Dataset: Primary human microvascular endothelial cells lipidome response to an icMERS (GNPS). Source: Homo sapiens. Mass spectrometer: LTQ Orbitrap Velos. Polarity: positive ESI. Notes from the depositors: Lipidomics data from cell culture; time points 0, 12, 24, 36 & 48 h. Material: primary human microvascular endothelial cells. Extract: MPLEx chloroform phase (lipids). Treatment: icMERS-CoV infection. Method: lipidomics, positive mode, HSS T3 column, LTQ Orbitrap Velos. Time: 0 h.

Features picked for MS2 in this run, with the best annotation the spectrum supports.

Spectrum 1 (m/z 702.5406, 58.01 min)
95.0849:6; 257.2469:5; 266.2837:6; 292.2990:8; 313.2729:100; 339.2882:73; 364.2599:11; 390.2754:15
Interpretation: Ion formula C39H77NO7P+; adduct and structure open. (p = 0.99).
Peak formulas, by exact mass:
- 95.0849 = C7H11+
- 257.2469 = C16H33O2+
- 266.2837 = C18H36N+
- 292.2990 = C20H38N+
- 313.2729 = C19H37O3+
- 339.2882 = C21H39O3+
- 364.2599 = C18H39NO4P+
- 390.2754 = C20H41NO4P+

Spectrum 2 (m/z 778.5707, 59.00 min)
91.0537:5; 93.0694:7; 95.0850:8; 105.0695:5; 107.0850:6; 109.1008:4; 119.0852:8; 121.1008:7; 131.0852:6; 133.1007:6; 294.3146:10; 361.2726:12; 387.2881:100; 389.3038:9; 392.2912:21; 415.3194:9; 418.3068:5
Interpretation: Ion formula C45H81NO7P+; adduct and structure open. Likely class: Glycerophospholipids. (p = 1.00).
Peak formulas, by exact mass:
- 91.0537 = C7H7+
- 93.0694 = C7H9+
- 95.0850 = C7H11+
- 105.0695 = C8H9+
- 107.0850 = C8H11+
- 109.1008 = C8H13+
- 119.0852 = C9H11+
- 121.1008 = C9H13+
- 131.0852 = C10H11+
- 133.1007 = C10H13+
- 294.3146 = C20H40N+
- 361.2726 = C23H37O3+
- 387.2881 = C25H39O3+
- 389.3038 = C25H41O3+
- 392.2912 = C20H43NO4P+
- 415.3194 = C27H43O3+

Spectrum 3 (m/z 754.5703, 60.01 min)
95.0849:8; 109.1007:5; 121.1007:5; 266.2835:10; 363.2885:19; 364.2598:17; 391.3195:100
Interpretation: Ion formula C43H81NO7P+; adduct and structure open. (p = 1.00).
Peak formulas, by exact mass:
- 95.0849 = C7H11+
- 109.1007 = C8H13+
- 121.1007 = C9H13+
- 266.2835 = C18H36N+
- 363.2885 = C23H39O3+
- 364.2598 = C18H39NO4P+
- 391.3195 = C25H43O3+

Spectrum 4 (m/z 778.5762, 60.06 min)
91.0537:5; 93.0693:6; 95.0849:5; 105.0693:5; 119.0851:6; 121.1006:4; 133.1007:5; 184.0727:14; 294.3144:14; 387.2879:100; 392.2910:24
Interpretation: Ion formula C45H81NO7P+; adduct and structure open. (p = 1.00).
Peak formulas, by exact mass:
- 91.0537 = C7H7+
- 93.0693 = C7H9+
- 95.0849 = C7H11+
- 105.0693 = C8H9+
- 119.0851 = C9H11+
- 121.1006 = C9H13+
- 133.1007 = C10H13+
- 184.0727 = C5H15NO4P+
- 294.3144 = C20H40N+
- 387.2879 = C25H39O3+
- 392.2910 = C20H43NO4P+

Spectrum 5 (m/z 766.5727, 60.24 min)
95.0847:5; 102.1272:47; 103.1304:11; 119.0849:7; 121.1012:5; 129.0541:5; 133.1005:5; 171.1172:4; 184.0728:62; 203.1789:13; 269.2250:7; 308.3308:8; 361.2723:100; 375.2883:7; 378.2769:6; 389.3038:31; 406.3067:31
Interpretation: [M+H]+ of PC O-36:5, C44H80NO7P (rule-based lipid annotation). Only the total of carbons and double bonds is known.
Peak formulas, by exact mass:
- 95.0847 = C7H11+
- 102.1272 = C6H16N+
- 119.0849 = C9H11+
- 121.1012 = C9H13+
- 129.0541 = C6H9O3+
- 133.1005 = C10H13+
- 184.0728 = C5H15NO4P+
- 203.1789 = C15H23+
- 269.2250 = C20H29+
- 308.3308 = C21H42N+
- 361.2723 = C23H37O3+
- 375.2883 = C24H39O3+
- 389.3038 = C25H41O3+
- 406.3067 = C21H45NO4P+

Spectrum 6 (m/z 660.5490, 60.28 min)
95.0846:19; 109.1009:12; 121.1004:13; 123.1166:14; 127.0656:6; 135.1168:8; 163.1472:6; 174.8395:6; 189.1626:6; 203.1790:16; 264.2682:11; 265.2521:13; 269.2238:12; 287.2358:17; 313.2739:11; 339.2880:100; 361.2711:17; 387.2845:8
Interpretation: Ion formula C41H74NO5+; adduct and structure open. (p = 0.99).
Peak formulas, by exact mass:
- 95.0846 = C7H11+
- 109.1009 = C8H13+
- 121.1004 = C9H13+
- 123.1166 = C9H15+
- 135.1168 = C10H15+
- 163.1472 = C12H19+
- 189.1626 = C14H21+
- 203.1790 = C15H23+
- 264.2682 = C18H34N+
- 265.2521 = C18H33O+
- 287.2358 = C20H31O+
- 313.2739 = C19H37O3+
- 339.2880 = C21H39O3+
- 361.2711 = C23H37O3+

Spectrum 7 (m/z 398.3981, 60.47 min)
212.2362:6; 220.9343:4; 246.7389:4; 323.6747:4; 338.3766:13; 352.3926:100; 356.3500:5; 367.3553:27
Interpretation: Ion formula C25H52NO2+; adduct and structure open. (p = 0.95).
Peak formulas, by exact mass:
- 212.2362 = C14H30N+ (C11H22O2 lost)
- 338.3766 = C23H48N+ (C2H4O2 lost)
- 352.3926 = C24H50N+ (CH2O2 lost)
- 356.3500 = C22H46NO2+ (C3H6 lost)
- 367.3553 = C24H47O2+ (CH5N lost)
Structure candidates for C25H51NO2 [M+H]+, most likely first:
- 0.13 2-(octadecylamino)heptanoic acid, CCCCCCCCCCCCCCCCCCNC(CCCCC)C(=O)O
- 0.06 2-(docosylamino)propanoic acid, CCCCCCCCCCCCCCCCCCCCCCNC(C)C(=O)O
- 0.81 none of these

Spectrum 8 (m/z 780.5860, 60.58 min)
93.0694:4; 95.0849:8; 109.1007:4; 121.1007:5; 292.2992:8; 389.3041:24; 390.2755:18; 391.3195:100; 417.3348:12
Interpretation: Ion C45H83NO7P+, likely [M+H]+ of C45H82NO7P; structure open. Likely class: Glycerophospholipids. (p = 0.98).
Peak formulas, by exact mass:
- 93.0694 = C7H9+
- 95.0849 = C7H11+
- 109.1007 = C8H13+
- 121.1007 = C9H13+
- 292.2992 = C20H38N+
- 389.3041 = C25H41O3+
- 391.3195 = C25H43O3+
- 417.3348 = C27H45O3+

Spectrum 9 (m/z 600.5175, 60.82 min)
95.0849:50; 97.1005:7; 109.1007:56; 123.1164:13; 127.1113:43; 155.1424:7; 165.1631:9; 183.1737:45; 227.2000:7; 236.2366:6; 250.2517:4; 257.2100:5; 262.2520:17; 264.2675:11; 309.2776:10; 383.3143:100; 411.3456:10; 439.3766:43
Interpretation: triacylglycerol; TG 32:0; C35H66O6; [M+NH4]+. Only the total of carbons and double bonds is known.
Peak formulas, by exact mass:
- 95.0849 = C7H11+
- 97.1005 = C7H13+
- 109.1007 = C8H13+
- 123.1164 = C9H15+
- 127.1113 = C8H15O+
- 155.1424 = C10H19O+
- 165.1631 = C12H21+
- 183.1737 = C12H23O+
- 227.2000 = C14H27O2+
- 236.2366 = C16H30N+
- 250.2517 = C17H32N+
- 257.2100 = C15H29O3+
- 262.2520 = C18H32N+
- 264.2675 = C18H34N+
- 309.2776 = C20H37O2+
- 383.3143 = C23H43O4+
- 411.3456 = C25H47O4+ (C10H23NO2 lost)
- 439.3766 = C27H51O4+ (C8H19NO2 lost)

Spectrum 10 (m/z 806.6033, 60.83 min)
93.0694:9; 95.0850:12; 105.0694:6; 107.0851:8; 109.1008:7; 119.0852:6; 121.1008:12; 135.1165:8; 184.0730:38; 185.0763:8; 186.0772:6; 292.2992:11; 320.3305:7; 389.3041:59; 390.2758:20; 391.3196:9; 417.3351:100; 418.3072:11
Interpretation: Ion formula C47H85NO7P+; adduct and structure open. Likely class: Glycerophospholipids. (p = 0.97).
Peak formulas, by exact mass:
- 93.0694 = C7H9+
- 95.0850 = C7H11+
- 105.0694 = C8H9+
- 107.0851 = C8H11+
- 109.1008 = C8H13+
- 119.0852 = C9H11+
- 121.1008 = C9H13+
- 135.1165 = C10H15+
- 184.0730 = C5H15NO4P+
- 292.2992 = C20H38N+
- 320.3305 = C22H42N+
- 389.3041 = C25H41O3+
- 391.3196 = C25H43O3+
- 417.3351 = C27H45O3+

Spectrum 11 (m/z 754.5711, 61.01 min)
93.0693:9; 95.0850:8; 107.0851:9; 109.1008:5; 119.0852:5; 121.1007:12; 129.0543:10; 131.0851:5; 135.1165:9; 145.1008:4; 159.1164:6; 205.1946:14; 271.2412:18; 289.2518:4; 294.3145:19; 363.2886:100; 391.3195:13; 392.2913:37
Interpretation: Ion formula C43H81NO7P+; adduct and structure open. (p = 1.00).
Peak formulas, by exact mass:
- 93.0693 = C7H9+
- 95.0850 = C7H11+
- 107.0851 = C8H11+
- 109.1008 = C8H13+
- 119.0852 = C9H11+
- 121.1007 = C9H13+
- 129.0543 = C6H9O3+
- 131.0851 = C10H11+
- 135.1165 = C10H15+
- 145.1008 = C11H13+
- 159.1164 = C12H15+
- 205.1946 = C15H25+
- 271.2412 = C20H31+
- 289.2518 = C20H33O+
- 294.3145 = C20H40N+
- 363.2886 = C23H39O3+
- 391.3195 = C25H43O3+

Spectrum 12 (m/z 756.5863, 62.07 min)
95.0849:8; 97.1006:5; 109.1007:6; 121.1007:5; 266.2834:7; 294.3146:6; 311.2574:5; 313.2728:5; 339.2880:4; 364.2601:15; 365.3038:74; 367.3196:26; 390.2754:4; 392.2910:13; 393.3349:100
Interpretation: Ion formula C43H83NO7P+; adduct and structure open. Likely class: Glycerophospholipids. (p = 1.00).
Peak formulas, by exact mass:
- 95.0849 = C7H11+
- 97.1006 = C7H13+
- 109.1007 = C8H13+
- 121.1007 = C9H13+
- 266.2834 = C18H36N+
- 294.3146 = C20H40N+
- 311.2574 = C19H35O3+
- 313.2728 = C19H37O3+
- 339.2880 = C21H39O3+
- 365.3038 = C23H41O3+
- 367.3196 = C23H43O3+
- 390.2754 = C20H41NO4P+
- 392.2910 = C20H43NO4P+
- 393.3349 = C25H45O3+
